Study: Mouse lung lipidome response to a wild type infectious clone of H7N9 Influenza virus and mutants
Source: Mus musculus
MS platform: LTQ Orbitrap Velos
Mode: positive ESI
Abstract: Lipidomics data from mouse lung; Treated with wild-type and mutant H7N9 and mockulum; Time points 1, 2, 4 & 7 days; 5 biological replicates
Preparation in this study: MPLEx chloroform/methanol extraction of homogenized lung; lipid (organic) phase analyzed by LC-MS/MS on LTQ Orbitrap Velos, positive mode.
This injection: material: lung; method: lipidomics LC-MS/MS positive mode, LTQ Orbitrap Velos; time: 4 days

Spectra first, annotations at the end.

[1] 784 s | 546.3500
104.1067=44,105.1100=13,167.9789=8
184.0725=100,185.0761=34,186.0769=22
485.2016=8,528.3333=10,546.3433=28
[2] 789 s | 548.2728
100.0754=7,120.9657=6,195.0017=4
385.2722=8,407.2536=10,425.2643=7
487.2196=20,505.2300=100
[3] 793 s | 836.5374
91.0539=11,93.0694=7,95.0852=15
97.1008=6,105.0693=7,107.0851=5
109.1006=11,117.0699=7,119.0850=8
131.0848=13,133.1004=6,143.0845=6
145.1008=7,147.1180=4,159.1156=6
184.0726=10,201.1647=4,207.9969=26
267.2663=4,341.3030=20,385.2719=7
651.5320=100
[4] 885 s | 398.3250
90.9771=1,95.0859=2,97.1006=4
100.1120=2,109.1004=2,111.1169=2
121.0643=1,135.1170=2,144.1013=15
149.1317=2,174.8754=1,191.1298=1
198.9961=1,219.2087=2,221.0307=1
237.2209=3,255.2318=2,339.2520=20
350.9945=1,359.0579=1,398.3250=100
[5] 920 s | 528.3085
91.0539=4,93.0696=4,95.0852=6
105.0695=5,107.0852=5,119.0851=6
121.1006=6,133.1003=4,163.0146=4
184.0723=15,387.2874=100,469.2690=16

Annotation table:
1 (546.3500): [M+H]+ of LPC 20:3, C28H52NO7P (rule-based lipid annotation).
Peaks: 184.0725 C5H15NO4P+; 104.1067 C5H14NO+
2 (548.2728): Lipid LPE 22:6 (C27H44NO7P, [M+Na]+); chains and positions are not fixed.
Peaks: 505.2300 C25H39NaO7P+ (loss of C2H5N); 487.2196 C25H37NaO6P+ (loss of C2H7NO); 407.2536 C25H36NaO3+ (loss of C2H8NO4P); 385.2722 C25H37O3+ (loss of C2H7NNaO4P); 195.0017 C3H9NaO6P+; 100.0754 C5H10NO+
3 (836.5374): Lipid: PS 40:6 (C46H78NO10P, [M+H]+).
Peaks: 385.2719 C25H37O3+; 341.3030 C21H41O3+; 267.2663 C18H35O+; 159.1156 C12H15+; 145.1008 C11H13+; 143.0845 C11H11+; 133.1004 C10H13+; 131.0848 C10H11+; 119.0850 C9H11+; 117.0699 C9H9+; 109.1006 C8H13+; 107.0851 C8H11+; 105.0693 C8H9+; 97.1008 C7H13+; 95.0852 C7H11+; 93.0694 C7H9+; 91.0539 C7H7+
4 (398.3250): The ion is C23H44NO4+. Class: Fatty Acyls.
Peaks: 398.3250 precursor; 339.2520 C20H35O4+ (loss of C3H9N); 255.2318 C16H31O2+ (loss of C7H13NO2); 237.2209 C16H29O+ (loss of C7H15NO3); 149.1317 C11H17+; 144.1013 C7H14NO2+; 135.1170 C10H15+; 121.0643 C8H9O+; 111.1169 C8H15+; 109.1004 C8H13+; 100.1120 C6H14N+; 97.1006 C7H13+; 95.0859 C7H11+
5 (528.3085): The ion is C27H47NO7P+. Class: Glycerophospholipids.
Peaks: 469.2690 C25H42O6P+ (loss of C2H5NO); 387.2874 C25H39O3+ (loss of C2H8NO4P); 184.0723 C5H15NO4P+; 163.0146 C5H8O4P+; 133.1003 C10H13+; 121.1006 C9H13+; 119.0851 C9H11+; 107.0852 C8H11+; 105.0695 C8H9+; 95.0852 C7H11+; 93.0696 C7H9+; 91.0539 C7H7+
